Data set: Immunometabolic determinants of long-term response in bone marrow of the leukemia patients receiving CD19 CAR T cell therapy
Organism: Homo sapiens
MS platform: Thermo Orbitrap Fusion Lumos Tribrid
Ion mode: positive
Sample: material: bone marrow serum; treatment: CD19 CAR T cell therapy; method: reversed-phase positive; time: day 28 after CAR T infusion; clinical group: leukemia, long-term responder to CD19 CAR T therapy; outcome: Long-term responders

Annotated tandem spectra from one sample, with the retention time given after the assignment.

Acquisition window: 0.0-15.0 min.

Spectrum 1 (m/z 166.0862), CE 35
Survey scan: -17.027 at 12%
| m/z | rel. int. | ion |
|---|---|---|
| 78.9494 | 9 |  |
| 79.0539 | 7 | C6H7+ (piece *c1ccccc1) |
| 84.9594 | 7 |  |
| 91.0538 | 4 | C7H7+ benzyl/tropylium |
| 93.0695 | 6 | C7H9+ (piece *Cc1ccccc1) |
| 96.9600 | 3 |  |
| 103.0539 | 35 | C8H7+ |
| 114.9705 | 9 |  |
| 120.0804 | 100 | C8H10N+ phenylalanine immonium |
Identity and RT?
Level 2: Phenylalanine | C9H11NO2 | [M+H]+ | NC(Cc1ccccc1)C(=O)O. Retention 4.0 min.

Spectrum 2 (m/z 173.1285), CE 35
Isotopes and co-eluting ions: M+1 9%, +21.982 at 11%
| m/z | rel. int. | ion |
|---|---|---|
| 42.0337 | 6 | C2H4N+ |
| 43.0177 | 19 | C2H3O+ |
| 51.9398 | 6 |  |
| 55.0540 | 16 | C4H7+ |
| 55.9342 | 6 |  |
| 60.0442 | 10 | C2H6NO+ |
| 67.0540 | 26 | C5H7+ |
| 67.9346 | 7 |  |
| 72.0441 | 8 | C3H6NO+ |
| 72.0805 | 96 | C4H10N+ |
| 72.9368 | 49 |  |
| 78.9968 | 4 |  |
| 80.9447 | 4 |  |
| 80.9924 | 4 |  |
| 81.0696 | 10 | C6H9+ |
| 89.9397 | 4 |  |
| 90.9029 | 30 |  |
| 90.9473 | 22 |  |
| 99.0028 | 8 |  |
| 109.1007 | 11 |  |
| 114.0909 | 100 | C6H12NO+ |
| 122.0189 | 13 |  |
| 130.9814 | 6 |  |
| 131.1174 | 31 | C6H15N2O+ |
| 131.9295 | 5 |  |
| 132.0031 | 5 |  |
| 149.9606 | 7 |  |
| 173.1281 | 5 | C8H17N2O2+ precursor |
Annotation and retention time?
C8H17N2O2+; most likely C8H16N2O2 as [M+H]+. No structure assigned. Likely class: Carboxylic acids and derivatives. Confidence 0.96. Retention 5.2 min.
Candidates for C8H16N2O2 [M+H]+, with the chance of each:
N-(4-acetamidobutyl)acetamide, CC(=O)NCCCCNC(C)=O, p=27%
not listed, p=73%

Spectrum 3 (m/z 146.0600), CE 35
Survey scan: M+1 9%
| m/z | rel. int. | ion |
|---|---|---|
| 91.0539 | 94 | C7H7+ |
| 117.0569 | 14 | C8H7N+• |
| 118.0647 | 100 | C8H8N+ |
| 146.0595 | 13 | C9H8NO+ precursor |
Identity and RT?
Composition C9H8NO+; not identified further. Possibly formed in the source. Confidence 1.00. Retention 5.7 min.

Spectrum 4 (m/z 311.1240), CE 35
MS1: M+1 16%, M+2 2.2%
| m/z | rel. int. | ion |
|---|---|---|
| 84.0441 | 58 | C4H6NO+ |
| 91.0538 | 10 | C7H7+ benzyl/tropylium |
| 95.0487 | 6 | C6H7O+ (piece *c1ccc(O)cc1) |
| 119.0487 | 26 | C8H7O+ |
| 123.0436 | 42 | C7H7O2+ |
| 130.0493 | 11 | C5H8NO3+ |
| 136.0752 | 100 | C8H10NO+ tyrosine immonium |
| 147.0435 | 19 | C9H7O2+ |
| 165.0541 | 57 | C9H9O3+ (piece *C(Cc1ccc(O)cc1)C(=O)O) |
| 182.0807 | 46 | C9H12NO3+ |
| 202.0857 | 4 | C12H12NO2+ |
What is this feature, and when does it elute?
C14H18N2O6, seen as [M+H]+. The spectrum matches Glutamyltyrosine, NC(CCC(O)=NC(Cc1ccc(O)cc1)C(=O)O)C(=O)O (MSI level 2). Retention 5.3 min.

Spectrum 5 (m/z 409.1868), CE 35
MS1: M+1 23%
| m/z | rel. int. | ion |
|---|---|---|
| 144.0808 | 5 | C10H10N+ |
| 146.0600 | 30 | C9H8NO+ |
| 159.0916 | 4 | C10H11N2+ |
| 188.0705 | 100 | C11H10NO2+ |
| 205.0971 | 34 | C11H13N2O2+ |
Annotation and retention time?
Composition C22H25N4O4+; not identified further. Confidence 0.99. Retention 5.8 min.
Candidates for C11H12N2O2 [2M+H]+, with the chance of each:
Tryptophan, NC(Cc1c[nH]c2ccccc12)C(=O)O, p=30%
not listed, p=70%

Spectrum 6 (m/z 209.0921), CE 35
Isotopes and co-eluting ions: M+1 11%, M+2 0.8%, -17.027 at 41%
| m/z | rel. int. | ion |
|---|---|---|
| 43.0176 | 5 | C2H3O+ |
| 46.0285 | 3 | CH4NO+ |
| 74.0233 | 27 | C2H4NO2+ |
| 91.0539 | 9 | C7H7+ |
| 92.0492 | 4 | C6H6N+ (piece *c1ccccc1N) |
| 94.0648 | 100 | C6H8N+ (piece *c1ccccc1N) |
| 95.0488 | 3 |  |
| 99.0073 | 12 | C4H3O3+ |
| 104.0491 | 7 | C7H6N+ |
| 118.0647 | 29 | C8H8N+ |
| 120.0440 | 25 | C7H6NO+ (piece *C(=O)c1ccccc1N) |
| 132.0439 | 8 | C8H6NO+ |
| 136.0753 | 16 | C8H10NO+ (piece *CC(=O)c1ccccc1N) |
| 146.0596 | 27 | C9H8NO+ |
| 150.0545 | 5 | C8H8NO2+ |
| 174.0545 | 6 | C10H8NO2+ |
| 192.0650 | 6 | C10H10NO3+ |
What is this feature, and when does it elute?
Kynurenine, C10H12N2O3, [M+H]+, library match (level 2). SMILES Nc1ccccc1C(=O)CC(N)C(=O)O. Retention 3.6 min.

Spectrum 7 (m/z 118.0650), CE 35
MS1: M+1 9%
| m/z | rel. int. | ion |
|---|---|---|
| 55.0540 | 3 |  |
| 65.0383 | 8 | C5H5+ |
| 72.0805 | 9 |  |
| 91.0539 | 100 | C7H7+ |
| 118.0647 | 82 | C8H8N+ precursor |
Annotation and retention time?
Composition C8H8N+; not identified further. Confidence 1.00. Retention 5.8 min.

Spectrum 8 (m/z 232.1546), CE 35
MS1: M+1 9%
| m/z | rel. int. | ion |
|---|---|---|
| 60.0805 | 8 | C3H10N+ |
| 85.0280 | 100 | C4H5O2+ |
| 232.1537 | 3 | C11H22NO4+ precursor |
Annotation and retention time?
Composition C11H22NO4+; not identified further. Likely class: Fatty Acyls. Confidence 1.00. Retention 5.6 min.

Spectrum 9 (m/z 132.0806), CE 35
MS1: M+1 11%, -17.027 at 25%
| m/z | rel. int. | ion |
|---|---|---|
| 42.0336 | 4 | C2H4N+ |
| 65.0383 | 2 |  |
| 72.9368 | 5 |  |
| 77.0382 | 3 | C6H5+ |
| 79.0539 | 7 | C6H7+ |
| 86.0961 | 4 |  |
| 88.0039 | 7 |  |
| 89.0016 | 3 |  |
| 89.0382 | 3 | C7H5+ |
| 90.0460 | 5 |  |
| 90.9473 | 2 |  |
| 91.0538 | 7 | C7H7+ |
| 93.0569 | 8 | C6H7N+• |
| 95.0487 | 6 |  |
| 103.0538 | 4 | C8H7+ |
| 105.0695 | 16 | C8H9+ |
| 115.0538 | 31 | C9H7+ |
| 115.9637 | 4 |  |
| 117.0568 | 74 | C8H7N+• |
| 130.0646 | 8 |  |
| 132.0803 | 100 | C9H10N+ precursor |
What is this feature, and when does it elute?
Composition C9H10N+; not identified further. Confidence 1.00. Retention 5.8 min.

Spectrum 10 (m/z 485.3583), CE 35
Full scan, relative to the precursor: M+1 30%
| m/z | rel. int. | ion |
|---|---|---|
| 84.0805 | 4 |  |
| 102.0910 | 100 | C5H12NO+ |
| 123.1164 | 11 | C9H15+ |
| 128.1066 | 5 | C7H14NO+ |
| 302.1957 | 6 | C15H28NO5+ |
| 485.3571 | 15 | C26H49N2O6+ precursor |
Which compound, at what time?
Composition C26H49N2O6+; not identified further. Confidence 0.99. Retention 5.7 min.

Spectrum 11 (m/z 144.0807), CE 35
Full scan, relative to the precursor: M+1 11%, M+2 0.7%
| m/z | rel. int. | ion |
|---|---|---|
| 41.0385 | 1 |  |
| 42.0336 | 1 |  |
| 43.0177 | 1 |  |
| 56.9645 | 7 |  |
| 65.0383 | 1 |  |
| 70.0648 | 2 |  |
| 77.0382 | 3 | C6H5+ |
| 78.9967 | 2 |  |
| 82.9416 | 2 |  |
| 84.9594 | 18 |  |
| 89.0383 | 3 | C7H5+ |
| 91.0539 | 20 | C7H7+ |
| 95.0488 | 4 |  |
| 97.0074 | 1 |  |
| 98.0597 | 1 |  |
| 103.0538 | 4 | C8H7+ |
| 115.0538 | 20 | C9H7+ |
| 116.0491 | 4 | C8H6N+ |
| 116.0616 | 2 |  |
| 117.0569 | 11 | C8H7N+• |
| 117.0695 | 33 | C9H9+ |
| 118.0647 | 1 | C8H8N+ |
| 118.9631 | 1 |  |
| 127.0538 | 3 | C10H7+ |
| 128.0490 | 2 | C9H6N+ |
| 128.0616 | 1 |  |
| 144.0804 | 100 | C10H10N+ precursor |
Annotation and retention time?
Composition C10H10N+; not identified further. Likely class: Indoles and derivatives. Possibly formed in the source. Confidence 1.00. Retention 5.8 min.
